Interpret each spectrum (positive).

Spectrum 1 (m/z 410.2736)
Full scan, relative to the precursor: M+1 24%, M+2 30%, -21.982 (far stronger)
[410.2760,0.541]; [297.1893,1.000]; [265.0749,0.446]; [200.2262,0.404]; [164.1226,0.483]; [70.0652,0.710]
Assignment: No confident match or formula. Elutes at 947 s. Energy setting: 50.

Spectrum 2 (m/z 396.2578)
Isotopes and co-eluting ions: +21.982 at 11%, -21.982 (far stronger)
[396.2574,1.000] <precursor>; [268.1634,0.783] <C11H23N3NaO3+ (loss of C6H12N2O)>; [169.0952,0.253] <C6H14N2NaO2+>; [151.0844,0.509] <C6H12N2NaO+>; [129.0417,0.207]; [84.0806,0.525] <C5H10N+>; [70.9095,0.209]
Assignment: Ion C17H35N5NaO4+, likely [M+Na]+ of C17H35N5O4; structure open. Likely class: Polypeptides. Elutes at 956 s. Energy setting: 50.
Structure candidates for C17H35N5O4 [M+Na]+, most likely first: lysylvalyllysine, CC(C)C(NC(=O)C(N)CCCCN)C(=O)NC(CCCCN)C(=O)O, p=25% | other, p=75%

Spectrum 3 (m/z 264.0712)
[176.0570,0.200]; [130.0500,0.518] <C5H8NO3+ (loss of C4H6O5)>; [110.0715,0.386]; [88.0396,0.221] <C3H6NO2+ (loss of C6H8O6)>; [86.0967,0.532] <C5H12N+ (loss of C4H2O8)>; [84.0806,1.000] <C5H10N+ (loss of C4H4O8)>; [84.0444,0.864] <C4H6NO+ (loss of C5H8O7)>; [71.0685,0.303]; [70.0653,0.636] <C4H8N+ (loss of C5H6O8)>; [63.0689,0.159]; [56.0495,0.272] <C3H6N+>
Assignment: Ion C9H14NO8+, likely [M+H]+ of C9H13NO8; structure open. Likely class: Carboxylic acids and derivatives. Elutes at 960 s. Energy setting: 50.

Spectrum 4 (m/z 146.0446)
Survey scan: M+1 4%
[146.0456,0.056] <precursor>; [100.0392,0.689] <C4H6NO2+ (loss of CH2O2)>; [84.0808,0.088]; [72.0443,0.610] <C3H6NO+ (loss of C2H2O3)>; [59.0526,0.037]; [58.9951,0.057]; [57.0334,0.064] <C3H5O+ (loss of C2H3NO3)>; [56.0496,0.042] <C3H6N+ (loss of C2H2O4)>; [54.0337,0.141] <C3H4N+ (loss of C2H4O4)>; [43.0178,0.049] <C2H3O+ (loss of C3H5NO3)>; [42.0338,1.000] <C2H4N+ (loss of C3H4O4)>
Assignment: The ion is C5H8NO4+. Likely class: Carboxylic acids and derivatives. Elutes at 967 s. Energy setting: 50.

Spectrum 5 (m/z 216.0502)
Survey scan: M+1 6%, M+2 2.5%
[170.0453,0.119] <C7H8NO4+ (loss of CH2O2)>; [152.0343,0.113] <C7H6NO3+ (loss of CH2O2 + H2O)>; [146.0449,0.080] <C5H8NO4+ (loss of C3H2O2)>; [142.0499,0.193] <C6H8NO3+ (loss of C2H2O3)>; [124.0392,0.271] <C6H6NO2+ (loss of C2H4O4)>; [115.8779,0.034]; [112.0393,0.270] <C5H6NO2+ (loss of C3H4O4)>; [100.0391,1.000] <C4H6NO2+ (loss of C4H4O4)>; [96.0443,0.131] <C5H6NO+ (loss of C3H4O5)>; [72.0809,0.116]; [72.0444,0.119] <C3H6NO+ (loss of C5H4O5)>; [71.0683,0.168]; [70.0650,0.399] <C4H8N+ (loss of C4H2O6)>; [54.0338,0.071] <C3H4N+ (loss of C5H6O6)>
Assignment: The ion is C8H10NO6+. Likely class: Carboxylic acids and derivatives. Elutes at 967 s. Energy setting: 50.
Structure candidates for C8H9NO6 [M+H]+, most likely first: 2-(2,5-dihydroxypyrrol-1-yl)butanedioic acid, O=C(O)CC(C(=O)O)n1c(O)ccc1O, p=45% | other, p=55%

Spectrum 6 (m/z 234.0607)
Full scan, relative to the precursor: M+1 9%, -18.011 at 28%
[198.0370,0.051]; [188.0552,0.060] <C7H10NO5+ (loss of CH2O2)>; [146.0447,0.855] <C5H8NO4+ (loss of C3H4O3)>; [142.0501,0.425] <C6H8NO3+ (loss of C2H4O4)>; [118.0499,0.050] <C4H8NO3+ (loss of C4H4O4)>; [113.0234,0.066] <C5H5O3+ (loss of C3H7NO4)>; [101.0232,0.043] <C4H5O3+ (loss of C4H7NO4)>; [100.0392,1.000] <C4H6NO2+ (loss of C4H6O5)>; [97.9989,0.053]; [96.0442,0.298] <C5H6NO+ (loss of C3H6O6)>; [84.0807,0.139] <C5H10N+ (loss of C3H2O7)>; [73.9151,0.046]; [72.0442,0.443] <C3H6NO+ (loss of C5H6O6)>; [54.0339,0.069] <C3H4N+ (loss of C5H8O7)>
Assignment: Ion C8H12NO7+, likely [M+H]+ of C8H11NO7; structure open. Likely class: Carboxylic acids and derivatives. Elutes at 974 s. Energy setting: 50.

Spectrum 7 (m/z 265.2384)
[191.1539,0.158] <C12H19N2+ (loss of C3H10N2)>; [177.1418,0.108]; [155.8032,0.103]; [129.1388,0.246] <C7H17N2+ (loss of C8H12N2)>; [122.0968,0.185] <C8H12N+ (loss of C7H17N3)>; [120.0805,0.769] <C8H10N+ (loss of C7H19N3)>; [112.1122,0.375] <C7H14N+ (loss of C8H15N3)>; [110.0959,0.131] <C7H12N+ (loss of C8H17N3)>; [110.0714,0.244] <C5H8N3+ (loss of C10H21N)>; [84.0806,1.000] <C5H10N+ (loss of C10H19N3)>; [72.8991,0.106]; [72.0807,0.471] <C4H10N+ (loss of C11H19N3)>; [59.0436,0.118]
Assignment: Ion C15H29N4+, likely [M+H]+ of C15H28N4; structure open. Likely class: Pyridines and derivatives. Elutes at 996 s. Energy setting: 50.
Structure candidates for C15H28N4 [M+H]+, most likely first: NCCCNCCCCNCCCc1cccnc1 (in silico), p=19% | NCCCNCCCCNCc1ccc(CN)cc1, p=3% | other, p=78%

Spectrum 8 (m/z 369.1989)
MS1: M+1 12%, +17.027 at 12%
[195.0876,0.387] <C8H11N4O2+ (loss of C6H14N4O2)>; [175.1185,0.417] <C6H15N4O2+ (loss of C8H10N4O2)>; [167.0925,0.354] <C7H11N4O+>; [151.0930,0.315]; [122.0712,0.606] <C6H8N3+>; [114.8608,0.304]; [110.0712,1.000] <C5H8N3+>; [97.8766,0.319]; [84.0806,0.374] <C5H10N+>; [70.0653,0.791] <C4H8N+>; [51.9722,0.332]
Assignment: The ion is C14H25N8O4+. Likely class: Polypeptides. Elutes at 996 s. Energy setting: 50.

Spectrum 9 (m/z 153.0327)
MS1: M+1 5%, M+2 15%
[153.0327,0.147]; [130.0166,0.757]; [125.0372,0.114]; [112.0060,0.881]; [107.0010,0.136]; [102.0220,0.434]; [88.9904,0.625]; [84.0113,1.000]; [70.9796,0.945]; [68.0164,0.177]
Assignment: No annotation. Elutes at 999 s. Energy setting: 50.

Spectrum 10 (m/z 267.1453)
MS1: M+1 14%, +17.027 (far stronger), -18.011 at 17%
[250.1372,0.052]; [232.1270,0.100]; [156.0767,0.339] <C6H10N3O2+ (loss of C6H9NO)>; [111.0749,0.148]; [110.0713,0.673] <C5H8N3+ (loss of C7H11NO3)>; [95.0604,0.060] <C5H7N2+ (loss of C7H12N2O3)>; [85.0841,0.050]; [84.0807,1.000] <C5H10N+ (loss of C7H9N3O3)>; [83.0607,0.047] <C4H7N2+ (loss of C8H12N2O3)>
Assignment: Ion C12H19N4O3+, likely [M+H]+ of C12H18N4O3; structure open. Likely class: Carboxylic acids and derivatives. Elutes at 1020 s. Energy setting: 50.
Structure candidates for C12H18N4O3 [M+H]+, most likely first: O=C(O)C(Cc1cnc[nH]1)NC(=O)C1CCCCN1 (in silico), p=19% | other, p=81%

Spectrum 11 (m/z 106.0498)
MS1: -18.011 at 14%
[106.0494,0.061] <precursor>; [88.0393,0.083] <C3H6NO2+ (loss of H2O)>; [81.9532,0.038]; [60.0443,1.000] <C2H6NO+ (loss of CH2O2)>; [56.0492,0.052]; [52.9354,0.033]; [42.0339,0.105] <C2H4N+ (loss of CH2O2 + H2O)>
Assignment: Ion C3H8NO3+, likely [M+H]+ of C3H7NO3; structure open. Likely class: Carboxylic acids and derivatives. Elutes at 1022 s. Energy setting: 50.
Structure candidates for C3H7NO3 [M+H]+, most likely first: SERINE, NC(CO)C(=O)O, p=12% | [(1S)-1-carboxyethyl]-oxidoazanium, CC([NH2+][O-])C(=O)O, p=8% | other, p=80%

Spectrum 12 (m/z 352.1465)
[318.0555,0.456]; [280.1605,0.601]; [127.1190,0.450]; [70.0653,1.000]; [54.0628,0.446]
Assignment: No annotation. Elutes at 1023 s. Energy setting: 50.

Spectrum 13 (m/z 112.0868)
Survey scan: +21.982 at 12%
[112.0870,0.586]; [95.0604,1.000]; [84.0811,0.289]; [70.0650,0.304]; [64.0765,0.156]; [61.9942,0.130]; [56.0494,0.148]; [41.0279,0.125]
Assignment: No annotation. Elutes at 1108 s. Energy setting: 50.

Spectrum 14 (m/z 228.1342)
[211.1449,0.939]; [183.1132,0.486] <C9H15N2O2+ (loss of CH3NO)>; [138.1287,0.272]; [127.0868,0.657] <C6H11N2O+ (loss of C4H7NO2)>; [112.0754,0.410] <C6H10NO+ (loss of C4H8N2O2)>; [99.0919,0.365] <C5H11N2+ (loss of C5H7NO3)>; [99.0554,0.420] <C4H7N2O+ (loss of C6H11NO2)>; [84.0807,1.000] <C5H10N+ (loss of C5H8N2O3)>; [73.1051,0.199]; [72.0808,0.500] <C4H10N+ (loss of C6H8N2O3)>; [70.0654,0.472] <C4H8N+ (loss of C6H10N2O3)>
Assignment: The ion is C10H18N3O3+. Another ion of the same compound would help confirm this. Elutes at 1118 s. Energy setting: 50.

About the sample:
Organism: Escherichia coli
Acquired on: Thermo Orbitrap Exploris 240
Strain: clinical isolate
Treatment: untreated growth control
Time: 0 h
Material: culture supernatant
Title: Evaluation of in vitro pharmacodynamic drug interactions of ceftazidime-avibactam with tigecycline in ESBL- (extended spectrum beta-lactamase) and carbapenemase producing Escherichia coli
